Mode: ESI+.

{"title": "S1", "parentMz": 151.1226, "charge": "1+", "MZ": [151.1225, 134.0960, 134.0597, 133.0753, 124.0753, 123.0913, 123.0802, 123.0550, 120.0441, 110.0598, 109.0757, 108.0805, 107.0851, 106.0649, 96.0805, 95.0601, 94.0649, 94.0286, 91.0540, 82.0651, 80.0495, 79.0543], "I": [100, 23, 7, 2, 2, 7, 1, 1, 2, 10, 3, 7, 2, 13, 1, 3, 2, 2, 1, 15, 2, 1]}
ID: Likely formula C9H14N2 ([M+H]+, ion C9H15N2+). (p = 0.77). Retention 1.0 min.

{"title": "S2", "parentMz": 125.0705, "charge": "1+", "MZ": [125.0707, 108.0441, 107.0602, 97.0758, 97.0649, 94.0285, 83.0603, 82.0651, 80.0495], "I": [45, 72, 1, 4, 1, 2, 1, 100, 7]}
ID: Composition C6H9N2O+; not identified further. (p = 1.00). Retention 1.0 min.

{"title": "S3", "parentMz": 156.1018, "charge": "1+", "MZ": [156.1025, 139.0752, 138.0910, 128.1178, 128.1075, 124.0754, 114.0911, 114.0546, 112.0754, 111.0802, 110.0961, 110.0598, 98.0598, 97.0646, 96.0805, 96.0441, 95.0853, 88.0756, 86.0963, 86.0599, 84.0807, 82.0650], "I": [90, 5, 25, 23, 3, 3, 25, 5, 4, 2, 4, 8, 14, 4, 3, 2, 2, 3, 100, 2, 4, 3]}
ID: Likely formula C8H13NO2 ([M+H]+, ion C8H14NO2+). (p = 0.80). Retention 0.9 min.
Structure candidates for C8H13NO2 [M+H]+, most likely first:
- N-(3-hydroxypropyl)pent-4-ynamide, C#CCCC(=O)NCCCO (0.10)
- none of these (0.90)

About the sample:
Organism: Homo sapiens
Instrument: Q Exactive
Preparation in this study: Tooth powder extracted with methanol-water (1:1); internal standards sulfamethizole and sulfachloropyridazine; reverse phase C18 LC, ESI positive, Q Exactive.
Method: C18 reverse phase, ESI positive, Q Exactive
Clinical group: no disease reported
Material: tooth powder
Extract: methanol-water (1:1)
Project: phase2 1000 teeth
Tags: Teeth, Stains
Accession: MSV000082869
